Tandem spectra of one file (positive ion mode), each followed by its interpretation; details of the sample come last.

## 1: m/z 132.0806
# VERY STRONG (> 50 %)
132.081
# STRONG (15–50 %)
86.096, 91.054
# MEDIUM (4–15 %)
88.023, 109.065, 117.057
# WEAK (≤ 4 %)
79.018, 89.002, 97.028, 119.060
The ion is C9H10N+. Class: Benzene and substituted derivatives. (p = 0.99). Observed at 3.3 min.
Annotated peaks: 132.081 precursor; 117.057 C8H7N+•; 91.054 C7H7+

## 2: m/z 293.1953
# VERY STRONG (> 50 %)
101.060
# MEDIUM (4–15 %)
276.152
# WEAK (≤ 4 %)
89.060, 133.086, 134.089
C14H29O6+; most likely C14H28O6 as [M+H]+. No structure assigned. (p = 0.97). Observed at 3.0 min.
Annotated peaks: 101.060 C5H9O2+

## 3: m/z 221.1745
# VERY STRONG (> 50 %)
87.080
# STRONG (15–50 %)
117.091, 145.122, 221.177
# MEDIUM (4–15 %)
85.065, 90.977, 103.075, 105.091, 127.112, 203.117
C11H25O4+; most likely C11H24O4 as [M+H]+. No structure assigned. Class: Organooxygen compounds. (p = 0.99). Observed at 2.6 min.
Annotated peaks: 221.177 precursor; 145.122 C8H17O2+; 127.112 C8H15O+; 117.091 C6H13O2+; 105.091 C5H13O2+; 103.075 C5H11O2+; 87.080 C5H11O+; 85.065 C5H9O+

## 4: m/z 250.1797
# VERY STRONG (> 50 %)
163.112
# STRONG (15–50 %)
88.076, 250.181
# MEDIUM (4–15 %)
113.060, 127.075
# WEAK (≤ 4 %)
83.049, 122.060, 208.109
C15H24NO2+; most likely C15H23NO2 as [M+H]+. No structure assigned. (p = 0.93). Observed at 2.6 min.
Annotated peaks: 250.181 precursor; 163.112 C11H15O+; 127.075 C7H11O2+; 113.060 C6H9O2+; 88.076 C4H10NO+

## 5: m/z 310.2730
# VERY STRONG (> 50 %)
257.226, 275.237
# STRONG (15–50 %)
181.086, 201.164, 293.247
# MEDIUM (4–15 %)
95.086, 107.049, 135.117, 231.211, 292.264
The ion is C19H36NO2+. Class: Steroids and steroid derivatives. (p = 1.00). Observed at 5.8 min.
Annotated peaks: 293.247 C19H33O2+; 292.264 C19H34NO+; 275.237 C19H31O+; 257.226 C19H29+; 231.211 C17H27+; 135.117 C10H15+; 107.049 C7H7O+; 95.086 C7H11+

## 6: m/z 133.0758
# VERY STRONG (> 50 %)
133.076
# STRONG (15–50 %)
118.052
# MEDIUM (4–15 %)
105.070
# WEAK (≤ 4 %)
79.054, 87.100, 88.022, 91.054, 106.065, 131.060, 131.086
C8H9N2+; most likely C8H8N2 as [M+H]+. No structure assigned. (p = 1.00). Observed at 2.9 min.
Possible structures for C8H8N2 [M+H]+ (probability): 0.30 5-Methylbenzimidazole, Cc1ccc2nc[nH]c2c1; 0.27 5-Methyl-5H-cyclopenta[b]pyrazine, CC1C=Cc2nccnc21; 0.43 not listed
Annotated peaks: 133.076 precursor; 118.052 C7H6N2+•; 106.065 C7H8N+; 91.054 C7H7+; 79.054 C6H7+

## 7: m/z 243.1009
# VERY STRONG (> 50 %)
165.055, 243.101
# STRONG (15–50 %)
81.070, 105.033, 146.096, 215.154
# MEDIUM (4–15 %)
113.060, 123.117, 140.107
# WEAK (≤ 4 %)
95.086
C15H15O3+; most likely C15H14O3 as [M+H]+. No structure assigned. Class: Benzene and substituted derivatives. (p = 0.97). Observed at 4.3 min.
Annotated peaks: 243.101 precursor; 165.055 C9H9O3+; 113.060 C6H9O2+; 105.033 C7H5O+; 81.070 C6H9+

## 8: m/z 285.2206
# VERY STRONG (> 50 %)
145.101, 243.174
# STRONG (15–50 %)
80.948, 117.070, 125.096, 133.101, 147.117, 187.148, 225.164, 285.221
The ion is C20H29O+. Class: Prenol lipids. (p = 0.99). Observed at 6.2 min.
Annotated peaks: 285.221 precursor; 243.174 C17H23O+; 225.164 C17H21+; 187.148 C14H19+; 147.117 C11H15+; 145.101 C11H13+; 133.101 C10H13+; 125.096 C8H13O+; 117.070 C9H9+

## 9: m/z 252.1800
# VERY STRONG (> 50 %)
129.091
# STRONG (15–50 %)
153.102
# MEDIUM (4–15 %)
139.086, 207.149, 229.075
C11H26NO5+; most likely C11H22O5 as [M+NH4]+. No structure assigned. (p = 0.98). Observed at 2.8 min.
Possible structures for C11H22O5 [M+NH4]+ (probability): 0.21 2-[2-(2-hydroxyethoxy)ethoxy]ethyl 2-methylbutanoate, CCC(C)C(=O)OCCOCCOCCO; 0.08 CC(C)CC(=O)OCCOCCOCCO (in silico); 0.07 2-[2-(2-hydroxyethoxy)ethoxy]ethyl pentanoate, CCCCC(=O)OCCOCCOCCO; 0.64 not listed
Annotated peaks: 129.091 C7H13O2+

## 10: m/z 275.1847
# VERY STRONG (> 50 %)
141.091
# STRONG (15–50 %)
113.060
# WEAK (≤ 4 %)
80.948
Tentative composition C14H27O5+. (p = 0.53). Observed at 3.9 min.
Annotated peaks: 141.091 C8H13O2+; 113.060 C6H9O2+

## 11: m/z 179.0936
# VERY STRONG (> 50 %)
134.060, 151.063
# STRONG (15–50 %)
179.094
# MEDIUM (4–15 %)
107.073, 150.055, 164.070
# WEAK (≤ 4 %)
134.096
No annotation. Observed at 4.3 min.

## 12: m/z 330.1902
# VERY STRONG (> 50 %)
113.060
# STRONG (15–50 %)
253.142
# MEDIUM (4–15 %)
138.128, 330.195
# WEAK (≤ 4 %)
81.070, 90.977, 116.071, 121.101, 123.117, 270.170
The ion is C16H28NO6+. Another ion of the same compound would help confirm this. (p = 0.91). Observed at 4.0 min.
Annotated peaks: 253.142 C14H21O4+; 138.128 C9H16N+; 113.060 C6H9O2+

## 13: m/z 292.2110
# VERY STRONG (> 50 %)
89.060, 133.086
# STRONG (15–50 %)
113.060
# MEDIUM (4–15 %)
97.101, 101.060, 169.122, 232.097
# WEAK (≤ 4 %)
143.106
Tentative composition C14H30NO5+. (p = 0.66). Observed at 3.6 min.
Annotated peaks: 133.086 C6H13O3+; 113.060 C6H9O2+; 101.060 C5H9O2+; 97.101 C7H13+; 89.060 C4H9O2+

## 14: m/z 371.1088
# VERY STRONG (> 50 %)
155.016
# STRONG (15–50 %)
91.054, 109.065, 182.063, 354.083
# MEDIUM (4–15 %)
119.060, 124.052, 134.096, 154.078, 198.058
C16H23N2O4S2+; most likely C16H19NO4S2 as [M+NH4]+. No structure assigned. Class: Benzene and substituted derivatives. (p = 0.96). Observed at 5.0 min.
Possible structures for C16H19NO4S2 [M+NH4]+ (probability): 0.49 CCN(S(=O)(=O)c1ccc(C)cc1)S(=O)(=O)c1ccc(C)cc1; 0.10 CCN(S(=O)(=O)c1ccccc1C)S(=O)(=O)c1ccccc1C; 0.41 not listed
Annotated peaks: 354.083 C16H20NO4S2+; 198.058 C9H12NO2S+; 182.063 C9H12NOS+; 155.016 C7H7O2S+; 134.096 C9H12N+; 119.060 C7H7N2+; 109.065 C7H9O+; 91.054 C7H7+

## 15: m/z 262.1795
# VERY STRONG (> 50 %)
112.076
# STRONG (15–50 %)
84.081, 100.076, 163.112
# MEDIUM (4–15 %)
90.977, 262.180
The ion is C16H24NO2+. (p = 0.99). Observed at 4.7 min.
Annotated peaks: 262.180 precursor; 163.112 C11H15O+; 112.076 C6H10NO+; 100.076 C5H10NO+; 84.081 C5H10N+

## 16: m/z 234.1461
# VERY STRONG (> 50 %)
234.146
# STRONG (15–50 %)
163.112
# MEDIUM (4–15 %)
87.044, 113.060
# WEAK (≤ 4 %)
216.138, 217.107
The ion is C12H21NNaO2+. Another ion of the same compound would help confirm this. (p = 0.98). Observed at 3.0 min.
Annotated peaks: 234.146 precursor; 163.112 C11H15O+; 113.060 C6H9O2+; 87.044 C4H7O2+

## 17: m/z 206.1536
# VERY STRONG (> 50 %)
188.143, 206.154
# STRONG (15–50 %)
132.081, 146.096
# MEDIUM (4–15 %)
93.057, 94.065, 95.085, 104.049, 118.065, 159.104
C13H20NO+; most likely C13H19NO as [M+H]+. No structure assigned. (p = 0.97). Observed at 4.6 min.
Annotated peaks: 206.154 precursor; 188.143 C13H18N+; 146.096 C10H12N+; 132.081 C9H10N+; 118.065 C8H8N+; 104.049 C7H6N+; 95.085 C7H11+; 94.065 C6H8N+; 93.057 C6H7N+•

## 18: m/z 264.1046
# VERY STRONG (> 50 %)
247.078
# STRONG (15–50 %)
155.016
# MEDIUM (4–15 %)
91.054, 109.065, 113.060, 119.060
The ion is C14H18NO2S+. Class: Benzene and substituted derivatives. (p = 0.98). Observed at 4.5 min.
Annotated peaks: 247.078 C14H15O2S+; 155.016 C7H7O2S+; 113.060 C6H9O2+; 109.065 C7H9O+; 91.054 C7H7+

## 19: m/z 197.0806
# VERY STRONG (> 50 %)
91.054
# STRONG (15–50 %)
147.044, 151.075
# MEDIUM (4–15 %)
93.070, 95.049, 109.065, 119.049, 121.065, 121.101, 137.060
C10H13O4+; most likely C10H12O4 as [M+H]+. No structure assigned. (p = 0.79). Observed at 2.6 min.
Annotated peaks: 151.075 C9H11O2+; 147.044 C9H7O2+; 137.060 C8H9O2+; 121.065 C8H9O+; 119.049 C8H7O+; 109.065 C7H9O+; 95.049 C6H7O+; 93.070 C7H9+; 91.054 C7H7+

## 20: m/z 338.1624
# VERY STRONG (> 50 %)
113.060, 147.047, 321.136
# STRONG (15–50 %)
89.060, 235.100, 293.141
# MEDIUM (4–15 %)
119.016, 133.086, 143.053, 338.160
The ion is C14H28NO6S+. (p = 0.92). Observed at 3.7 min.
Annotated peaks: 338.160 precursor; 321.136 C14H25O6S+; 293.141 C13H25O5S+; 235.100 C10H19O4S+; 147.047 C6H11O2S+; 143.053 C7H11OS+; 133.086 C6H13O3+; 119.016 C4H7O2S+; 113.060 C6H9O2+; 89.060 C4H9O2+

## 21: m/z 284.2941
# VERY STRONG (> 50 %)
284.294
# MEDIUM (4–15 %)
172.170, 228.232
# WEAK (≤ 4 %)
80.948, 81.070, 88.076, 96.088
The ion is C18H38NO+. (p = 0.99). Observed at 6.4 min.
Annotated peaks: 284.294 precursor; 228.232 C14H30NO+; 172.170 C10H22NO+; 88.076 C4H10NO+; 81.070 C6H9+

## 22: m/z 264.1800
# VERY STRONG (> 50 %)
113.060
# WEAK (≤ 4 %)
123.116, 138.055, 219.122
The ion is C12H26NO5+. (p = 0.99). Observed at 2.3 min.
Annotated peaks: 113.060 C6H9O2+

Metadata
Sample origin: Homo sapiens
MS platform: Q Exactive
Sample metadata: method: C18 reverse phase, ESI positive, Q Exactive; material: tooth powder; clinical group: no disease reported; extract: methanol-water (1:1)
Project: phase2 1000 teeth
Tags: Teeth, Stains
Accession: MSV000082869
